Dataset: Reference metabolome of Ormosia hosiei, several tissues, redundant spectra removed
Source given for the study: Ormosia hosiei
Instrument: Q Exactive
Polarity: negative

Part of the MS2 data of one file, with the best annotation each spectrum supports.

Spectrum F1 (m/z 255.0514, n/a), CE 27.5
58.0049:5 59.0126:3 72.9920:49 87.0078:4 93.0337:10 99.0078:4 106.0416:3 107.0494:17[C7H7O- (*Cc1ccc(O)cc1)] 119.0492:3 121.0286:4[C7H5O2- loss of C4H6O5] 123.0444:7 131.0496:2[C9H7O- loss of C2H4O6] 133.0288:7[C8H5O2- loss of C3H6O5] 135.0444:5[C8H7O2- loss of C3H4O5] 147.0447:5[C9H7O2- loss of C2H4O5] 149.0603:12[C9H9O2- loss of C2H2O5] 163.0396:2[C9H7O3- loss of C2H4O4] 165.0553:100[C9H9O3- loss of C2H2O4] 166.0585:5 175.0398:2[C10H7O3- loss of CH4O4] 179.0347:30[C9H7O4- (*C(O)(Cc1ccc(O)cc1)C(=O)O)] 193.0504:26[C10H9O4- loss of CH2O3] 255.0514:86[C11H11O7- precursor]
Annotation: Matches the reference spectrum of Piscidic Acid. Formula C11H12O7, ion [M-H]-, structure O=C(O)C(O)C(O)(Cc1ccc(O)cc1)C(=O)O. Compound class: Phenylpropanoic acids.

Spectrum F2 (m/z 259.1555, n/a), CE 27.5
80.0255:2 83.0491:5 84.0207:3 163.1123:4 165.1280:3 209.1182:100[C12H17O3- loss of CH6O2] 210.1220:6 227.1289:13[C12H19O4- loss of CH4O]
Annotation: Likely formula C13H24O5 ([M-H]-, ion C13H23O5-). Confidence 0.99.

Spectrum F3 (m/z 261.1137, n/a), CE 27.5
59.0125:3 71.0127:1 87.0076:1 119.0495:2[C8H7O- loss of C7H10O3] 125.0968:1 147.0446:5[C9H7O2- loss of C6H10O2] 157.1078:1 159.0448:2[C10H7O2- loss of C5H10O2] 185.0970:2[C13H13O- loss of C2H4O3] 187.0760:3[C12H11O2- loss of C3H6O2] 187.0968:3 191.0342:2[C10H7O4- loss of C5H10] 201.0918:16[C13H13O2- loss of C2H4O2] 202.0999:26[C13H14O2-•] 203.1031:2 205.0865:5[C12H13O3- loss of C3H4O] 207.1022:2[C12H15O3- loss of C3H2O] 217.1232:13[C14H17O2- loss of CO2] 229.0876:1 245.0818:5[C14H13O4- loss of CH4] 246.0901:37[C14H14O4-•] 247.0936:3 261.1136:100[C15H17O4- precursor]
Annotation: Ion formula C15H17O4-; adduct and structure open. Likely class: Cinnamic acids and derivatives. Confidence 1.00.

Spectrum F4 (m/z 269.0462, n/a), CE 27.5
91.0179:7 93.0335:2 133.0288:5[C8H5O2- loss of C7H4O3] 135.0081:5 139.0546:1[C11H7- loss of C4H2O5] 147.0081:4 149.0237:2[C8H5O3- loss of C7H4O2] 153.0186:2[C7H5O4- loss of C8H4O] 157.0652:2 169.0650:1 175.0397:1 177.0189:1[C9H5O4- loss of C6H4O] 180.0574:3[C13H8O-•] 181.0653:5[C13H9O- loss of C2O4] 183.0450:4[C12H7O2- loss of C3H2O3] 195.0450:1[C13H7O2- loss of C2H2O3] 196.0532:1 197.0607:4[C13H9O2- loss of C2O3] 199.0399:3[C12H7O3- loss of C3H2O2] 201.0550:1 207.0447:2 213.0556:2[C13H9O3- loss of C2O2] 224.0477:2[C14H8O3-•] 225.0557:24[C14H9O3- loss of CO2] 226.0599:1 227.0348:2[C13H7O4- loss of C2H2O] 241.0509:5[C14H9O4- loss of CO] 269.0461:100[C15H9O5- precursor]
Annotation: Ion formula C15H9O5-; adduct and structure open. Confidence 1.00.

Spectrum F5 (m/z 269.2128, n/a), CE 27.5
59.0127:1 70.0411:2 83.0492:1 117.0340:1 223.2068:32[C15H27O- loss of CH2O2] 224.2103:1 225.2220:1 251.2018:2[C16H27O2- loss of H2O] 269.2128:100[C16H29O3- precursor]
Annotation: Ion formula C16H29O3-; adduct and structure open. Confidence 1.00.

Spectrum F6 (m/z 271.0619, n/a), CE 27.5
65.0385:8 67.0178:4 91.0179:11 93.0336:3 108.0208:4 109.0286:99[C6H5O2- loss of C9H6O3] 110.0321:2 119.0492:4 121.0287:4[C7H5O2- loss of C8H6O3] 123.0080:8 123.0442:5 133.0288:5[C8H5O2- loss of C7H6O3] 135.0081:9 135.0445:2 136.0162:2 137.0240:4[C7H5O3- loss of C8H6O2] 149.0236:4 151.0030:4 153.0187:6[C7H5O4- loss of C8H6O] 163.0031:12 199.0769:2 224.0478:4 225.0557:6[C14H9O3- loss of CH2O2] 227.0714:8[C14H11O3- loss of CO2] 243.0666:100[C14H11O4- loss of CO] 244.0696:6 253.0515:3 271.0618:62[C15H11O5- precursor]
Annotation: Ion formula C15H11O5-; adduct and structure open. Likely class: Flavonoids. Confidence 0.97.

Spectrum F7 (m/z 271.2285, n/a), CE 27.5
223.2066:5[C15H27O- loss of CH4O2] 225.2224:59[C15H29O- loss of CH2O2] 226.2257:5 253.2172:1 271.2284:100[C16H31O3- precursor]
Annotation: Ion formula C16H31O3-; adduct and structure open. Likely class: Fatty Acyls. Confidence 1.00.

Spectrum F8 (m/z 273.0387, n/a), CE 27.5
78.9579:41 96.9687:4[H2O4P- loss of C7H12O5] 97.0648:8 110.9844:63[CH4O4P- loss of C6H10O5] 113.0599:2 126.9875:2 141.0550:5[C7H9O3- loss of H5O6P] 168.9990:7 241.0120:26[C6H10O8P- loss of CH4O] 273.0387:100[C7H14O9P- precursor]
Annotation: Likely formula C7H15O9P ([M-H]-, ion C7H14O9P-). Confidence 0.99.
Candidates for C7H15O9P [M-H]-, with the chance of each: COP(=O)(O)OC1C(O)C(O)C(O)C(O)C1O: 0.47; COP(=O)(O)OC1OC(CO)C(O)C(O)C1O: 0.13; COP(=O)(O)OCC1OC(O)C(O)C(O)C1O: 0.04; other: 0.36
